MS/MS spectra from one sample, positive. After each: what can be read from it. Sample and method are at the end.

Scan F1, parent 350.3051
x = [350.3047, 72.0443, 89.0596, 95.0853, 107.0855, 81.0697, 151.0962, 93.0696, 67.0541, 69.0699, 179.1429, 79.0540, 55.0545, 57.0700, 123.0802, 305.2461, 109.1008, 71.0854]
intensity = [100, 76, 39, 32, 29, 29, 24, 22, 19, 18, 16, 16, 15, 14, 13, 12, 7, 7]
Likely formula C22H39NO2 ([M+H]+, ion C22H40NO2+). Collision energy 27.5.
Peaks:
- m/z 350.3047 C22H40NO2+ precursor
- m/z 305.2461 C20H33O2+ (loss of C2H7N)
- m/z 179.1429 C12H19O+
- m/z 123.0802 C8H11O+
- m/z 109.1008 C8H13+
- m/z 107.0855 C8H11+
- m/z 95.0853 C7H11+
- m/z 93.0696 C7H9+
- m/z 81.0697 C6H9+
- m/z 79.0540 C6H7+
- m/z 72.0443 C3H6NO+
- m/z 71.0854 C5H11+
- m/z 69.0699 C5H9+
- m/z 67.0541 C5H7+
- m/z 57.0700 C4H9+
- m/z 55.0545 C4H7+

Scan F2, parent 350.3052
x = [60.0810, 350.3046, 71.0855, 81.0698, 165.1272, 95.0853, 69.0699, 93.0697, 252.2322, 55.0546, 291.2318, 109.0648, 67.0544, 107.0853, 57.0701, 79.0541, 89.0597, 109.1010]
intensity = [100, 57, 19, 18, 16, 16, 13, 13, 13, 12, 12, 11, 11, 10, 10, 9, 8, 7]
Likely formula C22H39NO2 ([M+H]+, ion C22H40NO2+). Likely class: Fatty Acyls. Collision energy 27.5.
Peaks:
- m/z 350.3046 C22H40NO2+ precursor
- m/z 291.2318 C19H31O2+ (loss of C3H9N)
- m/z 252.2322 C16H30NO+ (loss of C6H10O)
- m/z 165.1272 C11H17O+
- m/z 109.1010 C8H13+
- m/z 109.0648 C7H9O+
- m/z 107.0853 C8H11+
- m/z 95.0853 C7H11+
- m/z 93.0697 C7H9+
- m/z 81.0698 C6H9+
- m/z 79.0541 C6H7+
- m/z 71.0855 C5H11+
- m/z 69.0699 C5H9+
- m/z 67.0544 C5H7+
- m/z 60.0810 C3H10N+
- m/z 57.0701 C4H9+
- m/z 55.0546 C4H7+

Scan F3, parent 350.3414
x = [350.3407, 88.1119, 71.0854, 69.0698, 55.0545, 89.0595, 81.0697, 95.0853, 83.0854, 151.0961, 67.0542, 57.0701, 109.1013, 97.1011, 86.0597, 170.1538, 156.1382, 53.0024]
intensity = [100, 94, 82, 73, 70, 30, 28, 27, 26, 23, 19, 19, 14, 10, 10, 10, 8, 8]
C23H43NO, seen as [M+H]+: *NCCCCC with * = one 18:2 acyl chain. The chain is known only by its carbons and double bonds. Collision energy 27.5.
Peaks:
- m/z 350.3407 C23H44NO+ precursor
- m/z 170.1538 C10H20NO+
- m/z 156.1382 C9H18NO+
- m/z 109.1013 C8H13+
- m/z 97.1011 C7H13+
- m/z 95.0853 C7H11+
- m/z 88.1119 C5H14N+
- m/z 86.0597 C4H8NO+
- m/z 83.0854 C6H11+
- m/z 81.0697 C6H9+
- m/z 71.0854 C5H11+
- m/z 69.0698 C5H9+
- m/z 67.0542 C5H7+
- m/z 57.0701 C4H9+
- m/z 55.0545 C4H7+
- m/z 53.0024 C3HO+

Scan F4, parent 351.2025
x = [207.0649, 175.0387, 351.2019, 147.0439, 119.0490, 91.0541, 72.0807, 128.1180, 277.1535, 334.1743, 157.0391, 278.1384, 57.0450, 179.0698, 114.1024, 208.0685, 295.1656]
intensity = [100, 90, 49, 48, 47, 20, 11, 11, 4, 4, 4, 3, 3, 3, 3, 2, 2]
Likely formula C17H26N4O4 ([M+H]+, ion C17H27N4O4+). Likely class: Cinnamic acids and derivatives. Collision energy 27.5.
Peaks:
- m/z 351.2019 C17H27N4O4+ precursor
- m/z 277.1535 C15H21N2O3+ (loss of C2H6N2O)
- m/z 207.0649 C11H11O4+
- m/z 175.0387 C10H7O3+
- m/z 147.0439 C9H7O2+
- m/z 128.1180 C6H14N3+
- m/z 119.0490 C8H7O+
- m/z 91.0541 C7H7+
- m/z 72.0807 C4H10N+
Candidates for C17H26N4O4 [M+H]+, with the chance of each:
- CNC(=N)NCCCCNC(=O)C=Cc1cc(OC)c(O)c(OC)c1 (in silico) 0.11
- something else 0.89

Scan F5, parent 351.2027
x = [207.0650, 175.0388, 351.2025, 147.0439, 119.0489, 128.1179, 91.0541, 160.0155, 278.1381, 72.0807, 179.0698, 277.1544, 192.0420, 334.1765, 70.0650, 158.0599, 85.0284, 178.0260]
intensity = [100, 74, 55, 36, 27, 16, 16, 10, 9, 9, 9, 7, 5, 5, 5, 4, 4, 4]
Likely formula C17H26N4O4 ([M+H]+, ion C17H27N4O4+). Likely class: Cinnamic acids and derivatives. Collision energy 27.5.
Peaks:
- m/z 351.2025 C17H27N4O4+ precursor
- m/z 334.1765 C17H24N3O4+ (loss of NH3)
- m/z 278.1381 C15H20NO4+ (loss of C2H7N3)
- m/z 277.1544 C15H21N2O3+ (loss of C2H6N2O)
- m/z 207.0650 C11H11O4+
- m/z 179.0698 C10H11O3+
- m/z 175.0388 C10H7O3+
- m/z 158.0599 C10H8NO+
- m/z 147.0439 C9H7O2+
- m/z 128.1179 C6H14N3+
- m/z 119.0489 C8H7O+
- m/z 91.0541 C7H7+
- m/z 85.0284 C4H5O2+
- m/z 72.0807 C4H10N+
- m/z 70.0650 C4H8N+
Candidates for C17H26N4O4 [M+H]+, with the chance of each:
- CNC(=N)NCCCCNC(=O)C=Cc1cc(OC)c(O)c(OC)c1 (in silico) 0.11
- something else 0.89

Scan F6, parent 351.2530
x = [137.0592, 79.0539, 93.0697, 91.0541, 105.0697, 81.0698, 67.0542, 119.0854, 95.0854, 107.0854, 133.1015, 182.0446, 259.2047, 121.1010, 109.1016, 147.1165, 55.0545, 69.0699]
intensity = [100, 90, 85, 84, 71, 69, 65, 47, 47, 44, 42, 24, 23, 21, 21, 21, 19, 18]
Likely formula C21H34O4 ([M+H]+, ion C21H35O4+). Likely class: Fatty Acyls. Collision energy 27.5.
Peaks:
- m/z 259.2047 C18H27O+ (loss of C3H8O3)
- m/z 147.1165 C11H15+
- m/z 137.0592 C8H9O2+
- m/z 133.1015 C10H13+
- m/z 121.1010 C9H13+
- m/z 119.0854 C9H11+
- m/z 109.1016 C8H13+
- m/z 107.0854 C8H11+
- m/z 105.0697 C8H9+
- m/z 95.0854 C7H11+
- m/z 93.0697 C7H9+
- m/z 91.0541 C7H7+
- m/z 81.0698 C6H9+
- m/z 79.0539 C6H7+
- m/z 69.0699 C5H9+
- m/z 67.0542 C5H7+
- m/z 55.0545 C4H7+

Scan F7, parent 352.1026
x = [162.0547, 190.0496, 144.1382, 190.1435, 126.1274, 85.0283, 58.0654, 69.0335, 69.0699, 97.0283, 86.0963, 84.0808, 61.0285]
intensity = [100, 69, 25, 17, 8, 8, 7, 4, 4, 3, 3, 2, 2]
Ion formula C16H18NO8+; adduct and structure open. Collision energy 27.5.
Peaks:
- m/z 190.0496 C10H8NO3+
- m/z 162.0547 C9H8NO2+
- m/z 85.0283 C4H5O2+
- m/z 69.0335 C4H5O+
- m/z 58.0654 C3H8N+

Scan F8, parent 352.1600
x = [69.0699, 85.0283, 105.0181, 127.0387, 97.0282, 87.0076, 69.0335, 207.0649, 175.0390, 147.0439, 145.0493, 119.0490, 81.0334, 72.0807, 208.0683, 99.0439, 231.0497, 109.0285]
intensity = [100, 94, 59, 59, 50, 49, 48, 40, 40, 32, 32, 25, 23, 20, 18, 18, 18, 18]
Ion formula C14H26NO9+; adduct and structure open. Collision energy 27.5.
Peaks:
- m/z 207.0649 C11H11O4+
- m/z 175.0390 C10H7O3+
- m/z 147.0439 C9H7O2+
- m/z 145.0493 C6H9O4+
- m/z 127.0387 C6H7O3+
- m/z 119.0490 C8H7O+
- m/z 109.0285 C6H5O2+
- m/z 105.0181 C3H5O4+
- m/z 99.0439 C5H7O2+
- m/z 97.0282 C5H5O2+
- m/z 87.0076 C3H3O3+
- m/z 85.0283 C4H5O2+
- m/z 81.0334 C5H5O+
- m/z 69.0699 C5H9+
- m/z 69.0335 C4H5O+

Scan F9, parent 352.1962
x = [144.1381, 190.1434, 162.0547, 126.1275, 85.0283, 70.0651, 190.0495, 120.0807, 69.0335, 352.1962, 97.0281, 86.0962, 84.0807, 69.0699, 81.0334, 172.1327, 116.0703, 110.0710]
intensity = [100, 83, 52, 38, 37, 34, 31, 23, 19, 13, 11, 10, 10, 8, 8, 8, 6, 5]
Likely formula C15H29NO8 ([M+H]+, ion C15H30NO8+). Collision energy 27.5.
Peaks:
- m/z 352.1962 C15H30NO8+ precursor
- m/z 190.1434 C9H20NO3+
- m/z 190.0495 C10H8NO3+
- m/z 172.1327 C9H18NO2+
- m/z 162.0547 C9H8NO2+
- m/z 144.1381 C8H18NO+
- m/z 126.1275 C8H16N+
- m/z 120.0807 C8H10N+
- m/z 116.0703 C5H10NO2+
- m/z 97.0281 C5H5O2+
- m/z 86.0962 C5H12N+
- m/z 85.0283 C4H5O2+
- m/z 84.0807 C5H10N+
- m/z 81.0334 C5H5O+
- m/z 70.0651 C4H8N+
- m/z 69.0699 C5H9+
- m/z 69.0335 C4H5O+

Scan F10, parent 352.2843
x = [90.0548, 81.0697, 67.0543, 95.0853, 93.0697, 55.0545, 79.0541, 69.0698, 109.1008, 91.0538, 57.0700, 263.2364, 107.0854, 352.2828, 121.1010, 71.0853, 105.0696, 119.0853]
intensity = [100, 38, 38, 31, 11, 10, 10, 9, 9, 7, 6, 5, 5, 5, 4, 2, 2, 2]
Lipid FA 18:2 amide of alanine (C21H37NO3, [M+H]+), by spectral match. (N-acyl amide). Collision energy 27.5.
Peaks:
- m/z 352.2828 C21H38NO3+ precursor
- m/z 263.2364 C18H31O+ (loss of C3H7NO2)
- m/z 121.1010 C9H13+
- m/z 119.0853 C9H11+
- m/z 109.1008 C8H13+
- m/z 107.0854 C8H11+
- m/z 105.0696 C8H9+
- m/z 95.0853 C7H11+
- m/z 93.0697 C7H9+
- m/z 91.0538 C7H7+
- m/z 90.0548 C3H8NO2+
- m/z 81.0697 C6H9+
- m/z 79.0541 C6H7+
- m/z 71.0853 C5H11+
- m/z 69.0698 C5H9+
- m/z 67.0543 C5H7+
- m/z 57.0700 C4H9+
- m/z 55.0545 C4H7+

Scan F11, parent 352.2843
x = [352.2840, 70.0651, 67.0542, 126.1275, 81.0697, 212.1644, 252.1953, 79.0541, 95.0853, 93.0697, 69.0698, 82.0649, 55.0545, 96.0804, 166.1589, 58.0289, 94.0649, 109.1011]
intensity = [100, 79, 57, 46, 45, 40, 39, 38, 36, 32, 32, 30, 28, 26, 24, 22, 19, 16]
Ion formula C21H38NO3+; adduct and structure open. Collision energy 27.5.
Peaks:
- m/z 352.2840 C21H38NO3+ precursor
- m/z 252.1953 C15H26NO2+
- m/z 212.1644 C12H22NO2+
- m/z 166.1589 C11H20N+
- m/z 126.1275 C8H16N+
- m/z 109.1011 C8H13+
- m/z 96.0804 C6H10N+
- m/z 95.0853 C7H11+
- m/z 94.0649 C6H8N+
- m/z 93.0697 C7H9+
- m/z 82.0649 C5H8N+
- m/z 81.0697 C6H9+
- m/z 79.0541 C6H7+
- m/z 70.0651 C4H8N+
- m/z 69.0698 C5H9+
- m/z 67.0542 C5H7+
- m/z 58.0289 C2H4NO+
- m/z 55.0545 C4H7+

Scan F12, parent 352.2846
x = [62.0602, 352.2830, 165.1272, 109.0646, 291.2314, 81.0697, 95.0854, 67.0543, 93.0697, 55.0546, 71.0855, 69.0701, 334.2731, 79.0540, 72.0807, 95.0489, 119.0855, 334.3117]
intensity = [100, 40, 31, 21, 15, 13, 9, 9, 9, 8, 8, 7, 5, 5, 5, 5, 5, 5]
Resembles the [M+H]+ spectrum of NAE 18:3 (m/z 322.2741); the precursor differs by +CH2O. Likely C21H37NO3, observed as [M+H]+. The scaffold is a hypothesis. Collision energy 27.5.
Peaks:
- m/z 352.2830 C21H38NO3+ precursor
- m/z 334.2731 C21H36NO2+ (loss of H2O)
- m/z 291.2314 C19H31O2+ (loss of C2H7NO)
- m/z 165.1272 C11H17O+
- m/z 119.0855 C9H11+
- m/z 109.0646 C7H9O+
- m/z 95.0854 C7H11+
- m/z 93.0697 C7H9+
- m/z 81.0697 C6H9+
- m/z 79.0540 C6H7+
- m/z 69.0701 C5H9+
- m/z 67.0543 C5H7+
- m/z 62.0602 C2H8NO+
- m/z 55.0546 C4H7+

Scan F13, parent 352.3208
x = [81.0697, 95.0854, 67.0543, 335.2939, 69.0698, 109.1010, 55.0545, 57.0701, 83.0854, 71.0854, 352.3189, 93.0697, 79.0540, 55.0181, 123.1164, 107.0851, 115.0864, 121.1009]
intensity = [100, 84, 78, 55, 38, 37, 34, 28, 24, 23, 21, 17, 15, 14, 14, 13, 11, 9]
Likely formula C22H38O2 ([M+NH4]+, ion C22H42NO2+). Likely class: Fatty Acyls. Collision energy 27.5.
Peaks:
- m/z 352.3189 C22H42NO2+ precursor
- m/z 335.2939 C22H39O2+ (loss of NH3)
- m/z 123.1164 C9H15+
- m/z 121.1009 C9H13+
- m/z 109.1010 C8H13+
- m/z 107.0851 C8H11+
- m/z 95.0854 C7H11+
- m/z 93.0697 C7H9+
- m/z 83.0854 C6H11+
- m/z 81.0697 C6H9+
- m/z 79.0540 C6H7+
- m/z 71.0854 C5H11+
- m/z 69.0698 C5H9+
- m/z 67.0543 C5H7+
- m/z 57.0701 C4H9+
- m/z 55.0545 C4H7+
- m/z 55.0181 C3H3O+

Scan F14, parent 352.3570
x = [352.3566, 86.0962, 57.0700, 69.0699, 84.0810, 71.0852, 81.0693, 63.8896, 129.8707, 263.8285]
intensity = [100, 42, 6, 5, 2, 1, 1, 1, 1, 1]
Likely formula C23H45NO ([M+H]+, ion C23H46NO+). Likely class: Piperidines. Collision energy 27.5.
Peaks:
- m/z 352.3566 C23H46NO+ precursor
- m/z 86.0962 C5H12N+
- m/z 69.0699 C5H9+
- m/z 57.0700 C4H9+
Candidates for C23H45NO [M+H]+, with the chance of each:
- 1-piperidin-1-yloctadecan-1-one, CCCCCCCCCCCCCCCCCC(=O)N1CCCCC1 (in silico) 0.13
- something else 0.87

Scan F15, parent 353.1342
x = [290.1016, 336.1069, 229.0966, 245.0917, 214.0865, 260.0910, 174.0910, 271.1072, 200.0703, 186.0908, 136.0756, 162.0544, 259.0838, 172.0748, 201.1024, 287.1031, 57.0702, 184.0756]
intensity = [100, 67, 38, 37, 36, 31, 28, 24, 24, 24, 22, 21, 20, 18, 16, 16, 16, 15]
Ion formula C16H21N2O7+; adduct and structure open. Collision energy 27.5.
Peaks:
- m/z 336.1069 C16H18NO7+ (loss of NH3)
- m/z 290.1016 C15H16NO5+ (loss of CH5NO2)
- m/z 287.1031 C15H15N2O4+ (loss of CH6O3)
- m/z 271.1072 C15H15N2O3+ (loss of CH6O4)
- m/z 260.0910 C14H14NO4+ (loss of C2H7NO3)
- m/z 259.0838 C14H13NO4+•
- m/z 245.0917 C13H13N2O3+
- m/z 229.0966 C13H13N2O2+
- m/z 214.0865 C13H12NO2+
- m/z 201.1024 C12H13N2O+
- m/z 200.0703 C12H10NO2+
- m/z 186.0908 C12H12NO+
- m/z 184.0756 C12H10NO+
- m/z 174.0910 C11H12NO+
- m/z 172.0748 C11H10NO+
- m/z 162.0544 C9H8NO2+
- m/z 136.0756 C8H10NO+
- m/z 57.0702 C4H9+

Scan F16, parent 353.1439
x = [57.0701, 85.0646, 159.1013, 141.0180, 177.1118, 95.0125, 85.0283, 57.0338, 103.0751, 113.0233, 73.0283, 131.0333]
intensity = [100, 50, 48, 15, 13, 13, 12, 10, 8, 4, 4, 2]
Likely formula C14H24O10 ([M+H]+, ion C14H25O10+). Collision energy 27.5.
Peaks:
- m/z 177.1118 C8H17O4+
- m/z 159.1013 C8H15O3+
- m/z 141.0180 C6H5O4+
- m/z 103.0751 C5H11O2+
- m/z 95.0125 C5H3O2+
- m/z 85.0646 C5H9O+
- m/z 85.0283 C4H5O2+
- m/z 57.0701 C4H9+
- m/z 57.0338 C3H5O+

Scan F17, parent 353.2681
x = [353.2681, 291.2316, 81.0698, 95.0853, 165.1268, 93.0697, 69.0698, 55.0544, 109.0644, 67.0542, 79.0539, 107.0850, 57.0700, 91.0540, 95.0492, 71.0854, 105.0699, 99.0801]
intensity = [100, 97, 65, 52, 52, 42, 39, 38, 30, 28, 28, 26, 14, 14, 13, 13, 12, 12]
Likely formula C21H36O4 ([M+H]+, ion C21H37O4+). Likely class: Fatty Acyls. Collision energy 27.5.
Peaks:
- m/z 353.2681 C21H37O4+ precursor
- m/z 291.2316 C19H31O2+ (loss of C2H6O2)
- m/z 165.1268 C11H17O+
- m/z 109.0644 C7H9O+
- m/z 107.0850 C8H11+
- m/z 105.0699 C8H9+
- m/z 99.0801 C6H11O+
- m/z 95.0853 C7H11+
- m/z 95.0492 C6H7O+
- m/z 93.0697 C7H9+
- m/z 91.0540 C7H7+
- m/z 81.0698 C6H9+
- m/z 79.0539 C6H7+
- m/z 71.0854 C5H11+
- m/z 69.0698 C5H9+
- m/z 67.0542 C5H7+
- m/z 57.0700 C4H9+
- m/z 55.0544 C4H7+
Candidates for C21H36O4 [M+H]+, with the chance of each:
- CCCCCc1cc(C)c(CCCCCCCCC(=O)OCCO)o1 (in silico) 0.10
- CCCCc1oc(CCCCCCCCC(=O)OCCO)c(C)c1C (in silico) 0.03
- something else 0.87

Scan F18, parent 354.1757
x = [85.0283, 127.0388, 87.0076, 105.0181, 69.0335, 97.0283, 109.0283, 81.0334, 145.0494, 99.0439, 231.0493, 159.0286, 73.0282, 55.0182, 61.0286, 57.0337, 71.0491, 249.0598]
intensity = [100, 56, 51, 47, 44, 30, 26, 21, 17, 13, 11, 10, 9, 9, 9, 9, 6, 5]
Likely formula C14H24O9 ([M+NH4]+, ion C14H28NO9+). Likely class: Fatty Acyls. Collision energy 27.5.
Peaks:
- m/z 159.0286 C6H7O5+
- m/z 145.0494 C6H9O4+
- m/z 127.0388 C6H7O3+
- m/z 109.0283 C6H5O2+
- m/z 105.0181 C3H5O4+
- m/z 99.0439 C5H7O2+
- m/z 97.0283 C5H5O2+
- m/z 87.0076 C3H3O3+
- m/z 85.0283 C4H5O2+
- m/z 81.0334 C5H5O+
- m/z 73.0282 C3H5O2+
- m/z 71.0491 C4H7O+
- m/z 69.0335 C4H5O+
- m/z 61.0286 C2H5O2+
- m/z 57.0337 C3H5O+
- m/z 55.0182 C3H3O+
Candidates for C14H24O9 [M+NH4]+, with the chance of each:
- CC(C)CCOC1OC(COC(=O)CC(=O)O)C(O)C(O)C1O (in silico) 0.07
- CCCCCOC1OC(COC(=O)CC(=O)O)C(O)C(O)C1O (in silico) 0.05
- something else 0.88

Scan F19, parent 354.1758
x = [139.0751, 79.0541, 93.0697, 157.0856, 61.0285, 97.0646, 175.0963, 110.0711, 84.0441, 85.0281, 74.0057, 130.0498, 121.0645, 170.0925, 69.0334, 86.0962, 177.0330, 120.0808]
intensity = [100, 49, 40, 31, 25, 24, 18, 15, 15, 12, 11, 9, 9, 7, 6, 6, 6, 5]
Likely formula C14H24O9 ([M+NH4]+, ion C14H28NO9+). Collision energy 27.5.
Peaks:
- m/z 175.0963 C8H15O4+
- m/z 157.0856 C8H13O3+
- m/z 139.0751 C8H11O2+
- m/z 121.0645 C8H9O+
- m/z 97.0646 C6H9O+
- m/z 93.0697 C7H9+
- m/z 85.0281 C4H5O2+
- m/z 79.0541 C6H7+
- m/z 69.0334 C4H5O+
- m/z 61.0285 C2H5O2+

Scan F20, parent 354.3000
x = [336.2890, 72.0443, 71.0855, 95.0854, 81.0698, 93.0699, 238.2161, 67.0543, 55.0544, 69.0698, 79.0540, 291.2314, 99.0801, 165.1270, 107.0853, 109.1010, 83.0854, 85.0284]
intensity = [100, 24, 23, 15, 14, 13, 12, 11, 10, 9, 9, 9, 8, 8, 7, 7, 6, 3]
Likely formula C21H39NO3 ([M+H]+, ion C21H40NO3+). Likely class: Fatty Acyls. Collision energy 27.5.
Peaks:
- m/z 336.2890 C21H38NO2+ (loss of H2O)
- m/z 291.2314 C19H31O2+ (loss of C2H9NO)
- m/z 238.2161 C15H28NO+
- m/z 165.1270 C11H17O+
- m/z 109.1010 C8H13+
- m/z 107.0853 C8H11+
- m/z 99.0801 C6H11O+
- m/z 95.0854 C7H11+
- m/z 93.0699 C7H9+
- m/z 83.0854 C6H11+
- m/z 81.0698 C6H9+
- m/z 79.0540 C6H7+
- m/z 72.0443 C3H6NO+
- m/z 71.0855 C5H11+
- m/z 69.0698 C5H9+
- m/z 67.0543 C5H7+
- m/z 55.0544 C4H7+

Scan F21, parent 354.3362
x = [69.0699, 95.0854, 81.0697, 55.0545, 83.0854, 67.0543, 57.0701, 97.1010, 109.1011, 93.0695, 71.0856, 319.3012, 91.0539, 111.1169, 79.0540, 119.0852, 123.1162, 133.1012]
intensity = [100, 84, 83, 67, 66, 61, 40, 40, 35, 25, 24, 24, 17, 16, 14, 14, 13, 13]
Ion formula C22H44NO2+; adduct and structure open. Collision energy 27.5.
Peaks:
- m/z 133.1012 C10H13+
- m/z 123.1162 C9H15+
- m/z 119.0852 C9H11+
- m/z 111.1169 C8H15+
- m/z 109.1011 C8H13+
- m/z 97.1010 C7H13+
- m/z 95.0854 C7H11+
- m/z 93.0695 C7H9+
- m/z 91.0539 C7H7+
- m/z 83.0854 C6H11+
- m/z 81.0697 C6H9+
- m/z 79.0540 C6H7+
- m/z 71.0856 C5H11+
- m/z 69.0699 C5H9+
- m/z 67.0543 C5H7+
- m/z 57.0701 C4H9+
- m/z 55.0545 C4H7+

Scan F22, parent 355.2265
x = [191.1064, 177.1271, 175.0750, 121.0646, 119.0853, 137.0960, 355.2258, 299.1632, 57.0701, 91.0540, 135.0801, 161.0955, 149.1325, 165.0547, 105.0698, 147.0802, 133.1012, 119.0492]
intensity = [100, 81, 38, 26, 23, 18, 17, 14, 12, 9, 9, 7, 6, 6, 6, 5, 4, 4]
Ion formula C23H31O3+; adduct and structure open. Likely class: Benzene and substituted derivatives. Collision energy 27.5.
Peaks:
- m/z 355.2258 C23H31O3+ precursor
- m/z 299.1632 C19H23O3+ (loss of C4H8)
- m/z 191.1064 C12H15O2+
- m/z 177.1271 C12H17O+
- m/z 175.0750 C11H11O2+
- m/z 165.0547 C9H9O3+
- m/z 161.0955 C11H13O+
- m/z 149.1325 C11H17+
- m/z 147.0802 C10H11O+
- m/z 137.0960 C9H13O+
- m/z 135.0801 C9H11O+
- m/z 133.1012 C10H13+
- m/z 121.0646 C8H9O+
- m/z 119.0853 C9H11+
- m/z 105.0698 C8H9+
- m/z 91.0540 C7H7+
- m/z 57.0701 C4H9+

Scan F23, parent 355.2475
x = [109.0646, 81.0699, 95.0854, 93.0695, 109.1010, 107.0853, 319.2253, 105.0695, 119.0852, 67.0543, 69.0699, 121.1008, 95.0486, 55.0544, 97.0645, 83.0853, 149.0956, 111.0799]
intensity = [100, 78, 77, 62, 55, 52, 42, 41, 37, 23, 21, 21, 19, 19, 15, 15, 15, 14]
Precursor ion composition C20H35O5+; no structure assigned. Collision energy 27.5.
Peaks:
- m/z 319.2253 C20H31O3+ (loss of 2 H2O)
- m/z 149.0956 C10H13O+
- m/z 121.1008 C9H13+
- m/z 119.0852 C9H11+
- m/z 111.0799 C7H11O+
- m/z 109.1010 C8H13+
- m/z 109.0646 C7H9O+
- m/z 107.0853 C8H11+
- m/z 105.0695 C8H9+
- m/z 97.0645 C6H9O+
- m/z 95.0854 C7H11+
- m/z 95.0486 C6H7O+
- m/z 93.0695 C7H9+
- m/z 83.0853 C6H11+
- m/z 81.0699 C6H9+
- m/z 69.0699 C5H9+
- m/z 67.0543 C5H7+
- m/z 55.0544 C4H7+

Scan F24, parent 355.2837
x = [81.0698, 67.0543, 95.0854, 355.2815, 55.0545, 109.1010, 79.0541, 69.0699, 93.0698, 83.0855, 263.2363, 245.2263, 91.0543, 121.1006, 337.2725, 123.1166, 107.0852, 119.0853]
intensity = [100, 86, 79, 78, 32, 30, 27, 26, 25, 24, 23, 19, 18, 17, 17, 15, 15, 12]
Tentative: MG 18:2 (C21H38O4, [M+H]+). Belongs to monoacylglycerol. Collision energy 27.5.
Peaks:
- m/z 355.2815 C21H39O4+ precursor
- m/z 337.2725 C21H37O3+ (loss of H2O)
- m/z 263.2363 C18H31O+ (loss of C3H8O3)
- m/z 245.2263 C18H29+
- m/z 123.1166 C9H15+
- m/z 121.1006 C9H13+
- m/z 119.0853 C9H11+
- m/z 109.1010 C8H13+
- m/z 107.0852 C8H11+
- m/z 95.0854 C7H11+
- m/z 93.0698 C7H9+
- m/z 91.0543 C7H7+
- m/z 83.0855 C6H11+
- m/z 81.0698 C6H9+
- m/z 79.0541 C6H7+

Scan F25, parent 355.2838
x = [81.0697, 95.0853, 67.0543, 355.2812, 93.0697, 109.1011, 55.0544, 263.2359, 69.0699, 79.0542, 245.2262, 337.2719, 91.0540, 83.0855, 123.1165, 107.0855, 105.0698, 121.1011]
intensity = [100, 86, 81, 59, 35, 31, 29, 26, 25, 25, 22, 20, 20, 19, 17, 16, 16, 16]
[M+H]+ of C21H38O4. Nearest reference: MG 18:2; the fit is partial. Compound class: monoacylglycerol. Collision energy 27.5.
Peaks:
- m/z 355.2812 C21H39O4+ precursor
- m/z 263.2359 C18H31O+ (loss of C3H8O3)
- m/z 245.2262 C18H29+
- m/z 123.1165 C9H15+
- m/z 121.1011 C9H13+
- m/z 109.1011 C8H13+
- m/z 107.0855 C8H11+
- m/z 105.0698 C8H9+
- m/z 95.0853 C7H11+
- m/z 93.0697 C7H9+
- m/z 91.0540 C7H7+
- m/z 83.0855 C6H11+
- m/z 81.0697 C6H9+
- m/z 79.0542 C6H7+

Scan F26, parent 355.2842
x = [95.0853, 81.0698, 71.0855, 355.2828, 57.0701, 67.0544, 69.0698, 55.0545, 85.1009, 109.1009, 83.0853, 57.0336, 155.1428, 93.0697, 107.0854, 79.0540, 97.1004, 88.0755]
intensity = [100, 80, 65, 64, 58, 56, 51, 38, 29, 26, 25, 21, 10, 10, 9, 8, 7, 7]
Ion formula C21H39O4+; adduct and structure open. Collision energy 27.5.
Peaks:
- m/z 355.2828 C21H39O4+ precursor
- m/z 155.1428 C10H19O+
- m/z 109.1009 C8H13+
- m/z 107.0854 C8H11+
- m/z 97.1004 C7H13+
- m/z 95.0853 C7H11+
- m/z 93.0697 C7H9+
- m/z 85.1009 C6H13+
- m/z 83.0853 C6H11+
- m/z 81.0698 C6H9+
- m/z 79.0540 C6H7+
- m/z 71.0855 C5H11+
- m/z 69.0698 C5H9+
- m/z 67.0544 C5H7+
- m/z 57.0701 C4H9+
- m/z 57.0336 C3H5O+
- m/z 55.0545 C4H7+

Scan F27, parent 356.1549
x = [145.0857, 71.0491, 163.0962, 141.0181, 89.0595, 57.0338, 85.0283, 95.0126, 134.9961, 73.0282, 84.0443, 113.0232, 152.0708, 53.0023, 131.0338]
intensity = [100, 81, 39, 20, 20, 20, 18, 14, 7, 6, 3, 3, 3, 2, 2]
Likely formula C13H22O10 ([M+NH4]+, ion C13H26NO10+). Collision energy 27.5.
Peaks:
- m/z 163.0962 C7H15O4+
- m/z 145.0857 C7H13O3+
- m/z 141.0181 C6H5O4+
- m/z 95.0126 C5H3O2+
- m/z 89.0595 C4H9O2+
- m/z 85.0283 C4H5O2+
- m/z 73.0282 C3H5O2+
- m/z 71.0491 C4H7O+
- m/z 57.0338 C3H5O+

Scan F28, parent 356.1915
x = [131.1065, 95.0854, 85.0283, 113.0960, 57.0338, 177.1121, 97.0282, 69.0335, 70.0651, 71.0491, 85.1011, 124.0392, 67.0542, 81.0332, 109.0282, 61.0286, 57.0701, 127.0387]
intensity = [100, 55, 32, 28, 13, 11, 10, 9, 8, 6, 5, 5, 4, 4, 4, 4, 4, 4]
Likely formula C14H26O9 ([M+NH4]+, ion C14H30NO9+). Collision energy 27.5.
Peaks:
- m/z 177.1121 C8H17O4+
- m/z 131.1065 C7H15O2+
- m/z 113.0960 C7H13O+
- m/z 109.0282 C6H5O2+
- m/z 97.0282 C5H5O2+
- m/z 95.0854 C7H11+
- m/z 85.1011 C6H13+
- m/z 85.0283 C4H5O2+
- m/z 81.0332 C5H5O+
- m/z 71.0491 C4H7O+
- m/z 69.0335 C4H5O+
- m/z 67.0542 C5H7+
- m/z 57.0338 C3H5O+

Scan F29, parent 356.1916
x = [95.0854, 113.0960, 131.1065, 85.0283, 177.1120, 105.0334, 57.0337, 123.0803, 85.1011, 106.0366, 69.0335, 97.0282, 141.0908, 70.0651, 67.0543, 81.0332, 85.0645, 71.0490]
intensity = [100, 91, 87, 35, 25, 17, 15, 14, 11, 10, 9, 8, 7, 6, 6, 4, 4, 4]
Likely formula C14H26O9 ([M+NH4]+, ion C14H30NO9+). Collision energy 27.5.
Peaks:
- m/z 177.1120 C8H17O4+
- m/z 141.0908 C8H13O2+
- m/z 131.1065 C7H15O2+
- m/z 123.0803 C8H11O+
- m/z 113.0960 C7H13O+
- m/z 105.0334 C7H5O+
- m/z 97.0282 C5H5O2+
- m/z 95.0854 C7H11+
- m/z 85.1011 C6H13+
- m/z 85.0645 C5H9O+
- m/z 85.0283 C4H5O2+
- m/z 81.0332 C5H5O+
- m/z 71.0490 C4H7O+
- m/z 69.0335 C4H5O+
- m/z 67.0543 C5H7+
- m/z 57.0337 C3H5O+

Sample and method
Organism listed for the study: Triticum aestivum
Mass spectrometer: Q Exactive
Dataset: Reference metabolome of Triticum aestivum, several tissues, redundant spectra removed
